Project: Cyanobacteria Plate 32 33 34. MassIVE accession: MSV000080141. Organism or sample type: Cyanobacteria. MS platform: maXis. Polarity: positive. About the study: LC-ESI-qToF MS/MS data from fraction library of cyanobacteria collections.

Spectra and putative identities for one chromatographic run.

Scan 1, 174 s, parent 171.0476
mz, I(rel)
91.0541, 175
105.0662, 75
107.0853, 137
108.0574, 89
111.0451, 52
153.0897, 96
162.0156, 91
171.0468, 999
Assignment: C8H11O2S+; most likely C8H10O2S as [M+H]+. No structure assigned. Confidence 0.90.
Annotated peaks: 171.0468 C8H11O2S+ precursor; 111.0451 C6H7O2+ loss of C2H4S; 108.0574 C7H8O+•; 107.0853 C8H11+ loss of O2S; 91.0541 C7H7+ loss of CH4O2S
Ranked candidates for C8H10O2S [M+H]+: methyl p-tolyl sulfone, Cc1ccc(S(C)(=O)=O)cc1 0.34; 1-methyl-2-methylsulfonylbenzene, Cc1ccccc1S(C)(=O)=O 0.07; other 0.59

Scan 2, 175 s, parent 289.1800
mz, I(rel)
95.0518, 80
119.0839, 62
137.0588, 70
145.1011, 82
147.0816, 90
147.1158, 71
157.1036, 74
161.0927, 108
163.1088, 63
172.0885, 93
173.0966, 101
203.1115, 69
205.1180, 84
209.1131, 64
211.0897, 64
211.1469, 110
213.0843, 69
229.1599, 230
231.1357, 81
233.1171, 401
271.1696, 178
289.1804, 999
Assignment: The ion is C18H25O3+. Confidence 0.99.
Annotated peaks: 289.1804 C18H25O3+ precursor; 271.1696 C18H23O2+ loss of H2O; 233.1171 C14H17O3+ loss of C4H8; 229.1599 C16H21O+ loss of C2H4O2; 211.1469 C16H19+ loss of C2H6O3; 173.0966 C12H13O+; 172.0885 C12H12O+•; 147.1158 C11H15+; 145.1011 C11H13+; 137.0588 C8H9O2+

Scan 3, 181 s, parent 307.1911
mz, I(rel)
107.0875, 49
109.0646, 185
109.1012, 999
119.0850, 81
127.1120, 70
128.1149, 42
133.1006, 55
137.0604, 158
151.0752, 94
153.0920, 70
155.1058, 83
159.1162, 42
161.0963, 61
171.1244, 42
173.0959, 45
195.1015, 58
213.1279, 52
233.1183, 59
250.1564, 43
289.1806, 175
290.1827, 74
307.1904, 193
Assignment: The ion is C18H27O4+. Confidence 0.97.
Annotated peaks: 307.1904 C18H27O4+ precursor; 289.1806 C18H25O3+ loss of H2O; 233.1183 C14H17O3+ loss of C4H10O; 213.1279 C15H17O+ loss of C3H10O3; 195.1015 C11H15O3+; 173.0959 C12H13O+; 161.0963 C11H13O+; 159.1162 C12H15+; 155.1058 C9H15O2+; 151.0752 C9H11O2+; 137.0604 C8H9O2+; 133.1006 C10H13+; 127.1120 C8H15O+; 119.0850 C9H11+; 109.1012 C8H13+; 109.0646 C7H9O+

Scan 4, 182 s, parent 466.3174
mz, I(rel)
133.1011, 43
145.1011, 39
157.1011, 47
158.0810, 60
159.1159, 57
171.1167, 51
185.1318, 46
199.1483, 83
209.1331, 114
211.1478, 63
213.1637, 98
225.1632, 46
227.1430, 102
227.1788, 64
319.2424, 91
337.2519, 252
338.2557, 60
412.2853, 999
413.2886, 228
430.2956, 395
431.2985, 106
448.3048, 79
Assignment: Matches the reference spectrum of glycocholic acid. Formula C26H43NO6, ion [M+H]+, structure CC(CCC(O)=NCC(=O)O)C1CCC2C3C(O)CC4CC(O)CCC4(C)C3CC(O)C12C. (Lipids and lipid-like molecules / Steroids and steroid derivatives).
Annotated peaks: 448.3048 C26H42NO5+ loss of H2O; 430.2956 C26H40NO4+ loss of 2 H2O; 412.2853 C26H38NO3+ loss of 3 H2O; 337.2519 C24H33O+; 319.2424 C24H31+; 227.1788 C17H23+; 227.1430 C16H19O+; 225.1632 C17H21+; 213.1637 C16H21+; 211.1478 C16H19+; 209.1331 C16H17+; 199.1483 C15H19+; 185.1318 C14H17+; 171.1167 C13H15+; 159.1159 C12H15+; 158.0810 C7H12NO3+ from *C(C)CCC(O)=NCC(=O)O; 157.1011 C12H13+

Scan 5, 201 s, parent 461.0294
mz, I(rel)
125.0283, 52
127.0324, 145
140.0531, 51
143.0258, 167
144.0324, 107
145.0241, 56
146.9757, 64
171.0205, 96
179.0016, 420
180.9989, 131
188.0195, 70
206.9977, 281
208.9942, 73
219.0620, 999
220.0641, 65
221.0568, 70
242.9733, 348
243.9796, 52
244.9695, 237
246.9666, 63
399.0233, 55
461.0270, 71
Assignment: No confident match or formula.

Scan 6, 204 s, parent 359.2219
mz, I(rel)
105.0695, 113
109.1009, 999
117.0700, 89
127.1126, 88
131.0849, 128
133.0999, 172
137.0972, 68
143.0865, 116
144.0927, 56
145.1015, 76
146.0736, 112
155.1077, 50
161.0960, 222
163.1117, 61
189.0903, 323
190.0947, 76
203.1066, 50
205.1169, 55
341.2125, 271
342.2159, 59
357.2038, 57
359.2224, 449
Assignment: The ion is C22H31O4+. Confidence 1.00.
Annotated peaks: 359.2224 C22H31O4+ precursor; 341.2125 C22H29O3+ loss of H2O; 203.1066 C13H15O2+; 189.0903 C12H13O2+; 163.1117 C11H15O+; 161.0960 C11H13O+; 146.0736 C10H10O+•; 145.1015 C11H13+; 143.0865 C11H11+; 131.0849 C10H11+; 127.1126 C8H15O+; 117.0700 C9H9+; 109.1009 C8H13+; 105.0695 C8H9+

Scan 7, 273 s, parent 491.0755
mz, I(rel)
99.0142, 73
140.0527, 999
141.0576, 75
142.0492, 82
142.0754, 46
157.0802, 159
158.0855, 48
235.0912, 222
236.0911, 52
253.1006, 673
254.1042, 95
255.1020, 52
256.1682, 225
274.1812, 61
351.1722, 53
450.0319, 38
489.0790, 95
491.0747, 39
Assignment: Unassigned.

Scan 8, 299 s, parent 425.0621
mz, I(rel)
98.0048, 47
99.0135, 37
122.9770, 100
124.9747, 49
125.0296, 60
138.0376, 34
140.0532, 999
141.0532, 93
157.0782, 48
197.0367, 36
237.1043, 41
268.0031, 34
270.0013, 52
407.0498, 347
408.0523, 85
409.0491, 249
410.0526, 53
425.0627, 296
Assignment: C17H24Cl3N2O2S+; most likely C17H23Cl3N2O2S as [M+H]+. No structure assigned. Likely class: Fatty Acyls. Confidence 0.94.
Annotated peaks: 425.0627 C17H24Cl3N2O2S+ precursor; 407.0498 C17H22Cl3N2OS+ loss of H2O; 237.1043 C14H18ClO+; 98.0048 C4H4NS+

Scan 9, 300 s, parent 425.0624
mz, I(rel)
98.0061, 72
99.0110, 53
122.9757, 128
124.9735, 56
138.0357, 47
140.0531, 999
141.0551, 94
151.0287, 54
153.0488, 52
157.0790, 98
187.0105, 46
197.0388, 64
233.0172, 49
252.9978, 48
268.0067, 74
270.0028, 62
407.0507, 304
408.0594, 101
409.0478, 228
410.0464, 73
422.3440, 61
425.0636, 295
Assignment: C17H24Cl3N2O2S+; most likely C17H23Cl3N2O2S as [M+H]+. No structure assigned. Likely class: Fatty Acyls. Confidence 0.93.
Annotated peaks: 425.0636 C17H24Cl3N2O2S+ precursor; 408.0594 C17H23Cl3N2OS+•; 407.0507 C17H22Cl3N2OS+ loss of H2O; 268.0067 C10H13Cl3NO+; 252.9978 C8H11Cl2N2OS+; 187.0105 C6H13Cl2S+; 157.0790 C7H13N2S+; 122.9757 C4H5Cl2+; 98.0061 C4H4NS+

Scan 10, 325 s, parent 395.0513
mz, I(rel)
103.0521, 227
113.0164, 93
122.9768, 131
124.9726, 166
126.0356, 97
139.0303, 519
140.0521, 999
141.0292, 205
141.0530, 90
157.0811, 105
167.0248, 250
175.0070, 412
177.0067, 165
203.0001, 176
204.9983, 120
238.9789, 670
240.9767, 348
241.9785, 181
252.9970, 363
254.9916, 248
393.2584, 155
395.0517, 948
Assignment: C16H22Cl3N2OS+; most likely C16H21Cl3N2OS as [M+H]+. No structure assigned. Confidence 0.95.
Annotated peaks: 395.0517 C16H22Cl3N2OS+ precursor; 252.9970 C8H11Cl2N2OS+; 238.9789 C9H10Cl3O+; 175.0070 C8H9Cl2+; 139.0303 C8H8Cl+; 113.0164 C4H5N2S+
Ranked candidates for C16H21Cl3N2OS [M+H]+: CC(C)C(NC(=O)C=CC=CCC(C)C(Cl)(Cl)Cl)c1nccs1 0.49; other 0.51

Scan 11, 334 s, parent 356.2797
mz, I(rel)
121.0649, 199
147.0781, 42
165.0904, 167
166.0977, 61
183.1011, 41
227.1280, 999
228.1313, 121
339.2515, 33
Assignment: The ion is C20H38NO4+. Confidence 1.00.
Annotated peaks: 227.1280 C12H19O4+; 183.1011 C10H15O3+; 165.0904 C10H13O2+; 121.0649 C8H9O+

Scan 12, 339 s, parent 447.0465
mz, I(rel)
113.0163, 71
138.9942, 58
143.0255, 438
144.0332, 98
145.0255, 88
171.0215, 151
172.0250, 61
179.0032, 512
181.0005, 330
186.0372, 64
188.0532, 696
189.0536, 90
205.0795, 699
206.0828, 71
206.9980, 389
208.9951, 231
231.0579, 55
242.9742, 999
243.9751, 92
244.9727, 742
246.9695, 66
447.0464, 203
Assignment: C19H22Cl3N2O2S+; most likely C19H21Cl3N2O2S as [M+H]+. No structure assigned. Likely class: Benzene and substituted derivatives. Confidence 0.97.
Annotated peaks: 447.0464 C19H22Cl3N2O2S+ precursor; 246.9695 C13H5Cl2O+; 242.9742 C6H9Cl2N2O2S+; 208.9951 C8H11Cl2S+; 205.0795 C11H13N2S+; 188.0532 C11H10NS+; 186.0372 C11H8NS+; 143.0255 C7H8ClO+; 138.9942 C7H4ClO+
Ranked candidates for C19H21Cl3N2O2S [M+H]+: COC(=CC(=O)NC(Cc1ccccc1)c1nccs1)CC(C)C(Cl)(Cl)Cl (in silico) 0.10; other 0.90

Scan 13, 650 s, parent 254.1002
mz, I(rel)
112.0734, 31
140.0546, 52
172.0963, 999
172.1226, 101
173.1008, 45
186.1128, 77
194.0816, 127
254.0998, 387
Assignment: C10H17NNaO5+; most likely C10H17NO5 as [M+Na]+. No structure assigned. Likely class: Carboxylic acids and derivatives. Confidence 0.90.
Annotated peaks: 254.0998 C10H17NNaO5+ precursor; 194.0816 C10H12NO3+ loss of H5NaO2; 186.1128 C9H16NO3+ loss of CHNaO2; 172.0963 C8H14NO3+ loss of C2H3NaO2
Ranked candidates for C10H17NO5 [M+Na]+: 2-[acetyl(2-acetyloxyethyl)amino]ethyl acetate, CC(=O)OCCN(CCOC(C)=O)C(C)=O 0.42; (2-acetamido-3-acetyloxybutyl) acetate, CC(=O)NC(COC(C)=O)C(C)OC(C)=O 0.04; CC(=O)OCC(COC(C)=O)N(C)C(C)=O (in silico) 0.03; other 0.51

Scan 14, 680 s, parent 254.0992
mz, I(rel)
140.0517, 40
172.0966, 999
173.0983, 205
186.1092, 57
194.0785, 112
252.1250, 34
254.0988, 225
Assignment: C10H17NNaO5+; most likely C10H17NO5 as [M+Na]+. No structure assigned. Likely class: Carboxylic acids and derivatives. Confidence 0.91.
Annotated peaks: 254.0988 C10H17NNaO5+ precursor; 194.0785 C8H13NNaO3+ loss of C2H4O2; 172.0966 C8H14NO3+ loss of C2H3NaO2
Ranked candidates for C10H17NO5 [M+Na]+: 2-[acetyl(2-acetyloxyethyl)amino]ethyl acetate, CC(=O)OCCN(CCOC(C)=O)C(C)=O 0.42; (2-acetamido-3-acetyloxybutyl) acetate, CC(=O)NC(COC(C)=O)C(C)OC(C)=O 0.04; CC(=O)OCC(COC(C)=O)N(C)C(C)=O (in silico) 0.03; other 0.51

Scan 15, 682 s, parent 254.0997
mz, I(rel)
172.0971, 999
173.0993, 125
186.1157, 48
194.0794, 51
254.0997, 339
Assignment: C10H17NNaO5+; most likely C10H17NO5 as [M+Na]+. No structure assigned. Likely class: Carboxylic acids and derivatives. Confidence 0.91.
Annotated peaks: 254.0997 C10H17NNaO5+ precursor; 194.0794 C8H13NNaO3+ loss of C2H4O2; 172.0971 C8H14NO3+ loss of C2H3NaO2
Ranked candidates for C10H17NO5 [M+Na]+: 2-[acetyl(2-acetyloxyethyl)amino]ethyl acetate, CC(=O)OCCN(CCOC(C)=O)C(C)=O 0.42; (2-acetamido-3-acetyloxybutyl) acetate, CC(=O)NC(COC(C)=O)C(C)OC(C)=O 0.04; CC(=O)OCC(COC(C)=O)N(C)C(C)=O (in silico) 0.03; other 0.51

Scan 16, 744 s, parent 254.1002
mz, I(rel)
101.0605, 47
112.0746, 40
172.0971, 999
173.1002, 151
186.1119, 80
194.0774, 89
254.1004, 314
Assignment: C10H17NNaO5+; most likely C10H17NO5 as [M+Na]+. No structure assigned. Likely class: Carboxylic acids and derivatives. Confidence 0.91.
Annotated peaks: 254.1004 C10H17NNaO5+ precursor; 194.0774 C8H13NNaO3+ loss of C2H4O2; 186.1119 C9H16NO3+ loss of CHNaO2; 172.0971 C8H14NO3+ loss of C2H3NaO2; 112.0746 C6H10NO+; 101.0605 C5H9O2+
Ranked candidates for C10H17NO5 [M+Na]+: 2-[acetyl(2-acetyloxyethyl)amino]ethyl acetate, CC(=O)OCCN(CCOC(C)=O)C(C)=O 0.42; (2-acetamido-3-acetyloxybutyl) acetate, CC(=O)NC(COC(C)=O)C(C)OC(C)=O 0.04; CC(=O)OCC(COC(C)=O)N(C)C(C)=O (in silico) 0.03; other 0.51
